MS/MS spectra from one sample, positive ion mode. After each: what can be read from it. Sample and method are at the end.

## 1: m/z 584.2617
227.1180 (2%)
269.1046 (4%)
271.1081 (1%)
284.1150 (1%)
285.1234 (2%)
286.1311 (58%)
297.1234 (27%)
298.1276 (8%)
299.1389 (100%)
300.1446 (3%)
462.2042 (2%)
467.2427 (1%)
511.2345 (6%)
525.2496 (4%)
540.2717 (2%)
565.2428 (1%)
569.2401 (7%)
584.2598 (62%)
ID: Unassigned. Retention 3.0 min.

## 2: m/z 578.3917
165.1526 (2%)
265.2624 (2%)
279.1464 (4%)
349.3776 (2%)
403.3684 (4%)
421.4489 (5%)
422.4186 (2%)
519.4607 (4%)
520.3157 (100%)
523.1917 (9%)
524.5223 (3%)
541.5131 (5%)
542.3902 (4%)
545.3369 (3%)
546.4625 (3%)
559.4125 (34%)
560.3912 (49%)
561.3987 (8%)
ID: Unassigned. Retention 6.7 min.

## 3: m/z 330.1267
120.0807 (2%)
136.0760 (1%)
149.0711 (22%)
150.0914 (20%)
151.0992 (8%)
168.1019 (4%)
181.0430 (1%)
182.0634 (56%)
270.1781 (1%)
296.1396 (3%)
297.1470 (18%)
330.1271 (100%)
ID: [M+H]+ of Ufiprazole (C17H19N3O2S); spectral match. COc1ccc2nc(SCc3ncc(C)c(OC)c3C)[nH]c2c1. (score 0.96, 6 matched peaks). Retention 3.3 min.
Annotated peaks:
  330.1271: precursor
  297.1470: C17H19N3O2+•
  182.0634: C9H12NOS+ from *SCc1ncc(C)c(OC)c1C
  168.1019: C9H14NO2+
  151.0992: C9H13NO+•
  150.0914: C9H12NO+ from *Cc1ncc(C)c(OC)c1C
  149.0711: C8H9N2O+ from *c1nc2ccc(OC)cc2[nH]1

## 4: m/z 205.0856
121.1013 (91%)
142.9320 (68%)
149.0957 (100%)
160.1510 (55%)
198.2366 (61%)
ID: Composition C12H13O3+; not identified further. Estimated probability 0.90. Retention 6.3 min.
Annotated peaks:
  149.0957: C10H13O+
  121.1013: C9H13+
Candidates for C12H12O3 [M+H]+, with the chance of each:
  3-but-3-en-1-ynyl-4,4-dimethoxycyclohexa-2,5-dien-1-one, C=CC#CC1=CC(=O)C=CC1(OC)OC, p=0.33
  benzyl 2-prop-2-ynoxyacetate, C#CCOCC(=O)OCc1ccccc1, p=0.04
  something else, p=0.63

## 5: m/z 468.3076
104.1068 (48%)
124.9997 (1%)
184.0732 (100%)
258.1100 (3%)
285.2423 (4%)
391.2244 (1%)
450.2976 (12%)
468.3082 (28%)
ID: Lipid: LPC 14:0 (C22H46NO7P, [M+H]+). Retention 6.3 min.
Annotated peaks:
  468.3082: precursor
  450.2976: C22H45NO6P+
  285.2423: C17H33O3+
  184.0732: C5H15NO4P+
  104.1068: C5H14NO+

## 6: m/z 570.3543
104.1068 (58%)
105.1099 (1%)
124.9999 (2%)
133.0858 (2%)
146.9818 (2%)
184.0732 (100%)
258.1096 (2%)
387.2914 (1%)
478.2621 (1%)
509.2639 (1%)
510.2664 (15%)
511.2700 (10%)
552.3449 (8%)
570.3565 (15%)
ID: Lipid LPC 22:5 (C30H52NO7P, [M+H]+); chains and positions are not fixed. Estimated probability 0.91. Retention 7.4 min.
Annotated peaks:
  570.3565: precursor
  552.3449: C30H51NO6P+
  184.0732: C5H15NO4P+
  104.1068: C5H14NO+

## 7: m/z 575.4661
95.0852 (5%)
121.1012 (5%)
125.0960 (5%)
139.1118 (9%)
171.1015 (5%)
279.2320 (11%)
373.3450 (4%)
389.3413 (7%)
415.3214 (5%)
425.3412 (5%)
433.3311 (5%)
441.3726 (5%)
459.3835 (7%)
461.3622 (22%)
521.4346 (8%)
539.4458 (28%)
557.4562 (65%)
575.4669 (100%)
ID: Tentative composition C36H63O5+. Estimated probability 0.83. Retention 7.5 min.
Annotated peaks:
  575.4669: precursor
  557.4562: C36H61O4+
  539.4458: C36H59O3+
  521.4346: C36H57O2+
  461.3622: C29H49O4+
  459.3835: C30H51O3+
  441.3726: C30H49O2+
  433.3311: C27H45O4+
  415.3214: C27H43O3+
  389.3413: C26H45O2+
  373.3450: C26H45O+
  279.2320: C18H31O2+
  171.1015: C9H15O3+
  139.1118: C9H15O+
  125.0960: C8H13O+
  121.1012: C9H13+
  95.0852: C7H11+

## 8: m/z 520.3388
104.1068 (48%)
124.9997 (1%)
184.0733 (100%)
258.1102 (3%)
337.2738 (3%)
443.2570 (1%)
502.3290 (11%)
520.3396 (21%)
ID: LPC 18:2, C26H50NO7P, [M+H]+; lysophosphatidylcholine by its class-specific fragments. Retention 7.1 min.
Annotated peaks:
  520.3396: precursor
  502.3290: C26H49NO6P+
  184.0733: C5H15NO4P+
  104.1068: C5H14NO+

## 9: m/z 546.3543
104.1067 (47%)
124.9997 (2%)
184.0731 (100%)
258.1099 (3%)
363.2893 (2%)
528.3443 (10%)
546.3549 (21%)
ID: [M+H]+ of LPC 20:3, C28H52NO7P (rule-based lipid annotation). Retention 7.3 min.
Annotated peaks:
  546.3549: precursor
  528.3443: C28H51NO6P+
  184.0731: C5H15NO4P+
  104.1067: C5H14NO+

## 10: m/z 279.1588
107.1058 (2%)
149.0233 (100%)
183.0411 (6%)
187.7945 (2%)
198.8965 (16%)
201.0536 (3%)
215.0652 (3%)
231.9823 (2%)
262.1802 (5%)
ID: Ion C16H23O4+, likely [M+H]+ of C16H22O4; structure open. Estimated probability 0.94. Retention 2.2 min.
Annotated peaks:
  149.0233: C8H5O3+
Candidates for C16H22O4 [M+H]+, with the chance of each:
  Diisobutyl phthalate, CC(C)COC(=O)c1ccccc1C(=O)OCC(C)C, p=0.21
  Octyl hydrogen phthalate, CCCCCCCCOC(=O)c1ccccc1C(=O)O, p=0.06
  Dibutyl phthalate, CCCCOC(=O)c1ccccc1C(=O)OCCCC, p=0.06
  2-Methyl butyl propyl phthalate, CCCOC(=O)c1ccccc1C(=O)OCC(C)CC, p=0.03
  something else, p=0.64

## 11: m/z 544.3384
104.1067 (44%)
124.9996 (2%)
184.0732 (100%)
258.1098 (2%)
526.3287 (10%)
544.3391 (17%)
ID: Level 3: LPC 20:4 | C28H50NO7P | [M+H]+. Double-bond position and branching are not determined. Retention 6.8 min.
Annotated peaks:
  544.3391: precursor
  526.3287: C28H49NO6P+
  184.0732: C5H15NO4P+
  104.1067: C5H14NO+

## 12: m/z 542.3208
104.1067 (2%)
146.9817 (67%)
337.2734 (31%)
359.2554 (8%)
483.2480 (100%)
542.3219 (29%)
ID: Ion C26H50NNaO7P+, likely [M+Na]+ of C26H50NO7P; structure open. Estimated probability 0.96. Retention 6.7 min.
Annotated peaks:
  542.3219: precursor
  483.2480: C23H41NaO7P+
  359.2554: C21H36NaO3+
  337.2734: C21H37O3+
  146.9817: C2H5NaO4P+

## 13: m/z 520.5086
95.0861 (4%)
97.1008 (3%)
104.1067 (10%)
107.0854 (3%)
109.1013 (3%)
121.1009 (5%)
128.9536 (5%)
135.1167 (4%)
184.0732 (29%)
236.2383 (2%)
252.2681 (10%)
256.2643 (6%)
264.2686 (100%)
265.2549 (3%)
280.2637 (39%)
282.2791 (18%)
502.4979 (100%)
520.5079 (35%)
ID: Fragments are those of a ceramide. Mass fits Cer 18:1;O2/16:0, C34H67NO3, as [M+H-H2O]+. Retention 1.7 min.
Annotated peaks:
  520.5079: precursor
  502.4979: C34H64NO+
  282.2791: C18H36NO+
  280.2637: C18H34NO+
  264.2686: C18H34N+
  256.2643: C16H34NO+
  252.2681: C17H34N+
  135.1167: C10H15+
  121.1009: C9H13+

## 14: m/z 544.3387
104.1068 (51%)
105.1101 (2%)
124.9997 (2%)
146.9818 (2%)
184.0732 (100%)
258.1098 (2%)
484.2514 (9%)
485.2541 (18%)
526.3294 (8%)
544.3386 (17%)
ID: lysophosphatidylcholine; LPC 20:4; C28H50NO7P; [M+H]+. Retention 7.0 min.
Annotated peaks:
  544.3386: precursor
  526.3294: C28H49NO6P+
  184.0732: C5H15NO4P+
  104.1068: C5H14NO+

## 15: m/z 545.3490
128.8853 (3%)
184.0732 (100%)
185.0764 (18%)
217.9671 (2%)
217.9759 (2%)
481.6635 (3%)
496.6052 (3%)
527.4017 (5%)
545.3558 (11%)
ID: No confident match or formula. Retention 6.4 min.

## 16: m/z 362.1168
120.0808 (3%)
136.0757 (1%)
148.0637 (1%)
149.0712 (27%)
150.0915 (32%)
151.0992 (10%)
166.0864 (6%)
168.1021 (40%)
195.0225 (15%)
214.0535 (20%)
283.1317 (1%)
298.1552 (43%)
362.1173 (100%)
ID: Tentative: Omeprazole sulfone (C17H19N3O4S, [M+H]+), COc1c(C)cnc(CS(=O)(=O)c2nc3cc(OC)ccc3[nH]2)c1C, or a close isomer. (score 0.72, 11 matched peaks). Retention 2.9 min.
Annotated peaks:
  362.1173: precursor
  298.1552: C17H20N3O2+
  214.0535: C9H12NO3S+
  168.1021: C9H14NO2+
  166.0864: C9H12NO2+
  151.0992: C9H13NO+•
  150.0915: C9H12NO+
  149.0712: C8H9N2O+
  136.0757: C8H10NO+
  120.0808: C8H10N+

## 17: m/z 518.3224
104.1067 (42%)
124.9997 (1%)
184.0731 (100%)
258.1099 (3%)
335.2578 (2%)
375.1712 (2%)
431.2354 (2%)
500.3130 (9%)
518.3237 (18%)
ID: [M+H]+ of LPC 18:3, C26H48NO7P (rule-based lipid annotation). The chain is known only by its carbons and double bonds. Retention 6.2 min.
Annotated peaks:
  518.3237: precursor
  500.3130: C26H47NO6P+
  184.0731: C5H15NO4P+
  104.1067: C5H14NO+

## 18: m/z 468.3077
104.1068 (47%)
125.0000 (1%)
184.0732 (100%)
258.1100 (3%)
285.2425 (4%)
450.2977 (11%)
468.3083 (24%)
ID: lysophosphatidylcholine; LPC 14:0; C22H46NO7P; [M+H]+. The spectrum gives chain length, not branching or attachment site. Retention 6.5 min.
Annotated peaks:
  468.3083: precursor
  450.2977: C22H45NO6P+
  184.0732: C5H15NO4P+
  104.1068: C5H14NO+

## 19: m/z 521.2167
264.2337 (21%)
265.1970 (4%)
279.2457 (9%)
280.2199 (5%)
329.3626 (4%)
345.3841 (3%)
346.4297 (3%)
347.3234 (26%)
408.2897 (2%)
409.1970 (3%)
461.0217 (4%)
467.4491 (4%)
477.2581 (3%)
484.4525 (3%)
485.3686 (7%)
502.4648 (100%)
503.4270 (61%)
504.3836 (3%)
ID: Not annotated. Retention 4.8 min.

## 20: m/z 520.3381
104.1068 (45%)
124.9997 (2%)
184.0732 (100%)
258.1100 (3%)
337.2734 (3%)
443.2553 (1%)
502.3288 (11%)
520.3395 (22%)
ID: Fragments are those of a lysophosphatidylcholine. Mass fits LPC 18:2, C26H50NO7P, as [M+H]+. Retention 7.0 min.
Annotated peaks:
  520.3395: precursor
  502.3288: C26H49NO6P+
  184.0732: C5H15NO4P+
  104.1068: C5H14NO+

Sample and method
Organism or sample type: Homo sapiens
Acquired on: LTQ Velos ETD
Material: blood plasma
Method: LC-MS/MS lipidomics positive mode
Clinical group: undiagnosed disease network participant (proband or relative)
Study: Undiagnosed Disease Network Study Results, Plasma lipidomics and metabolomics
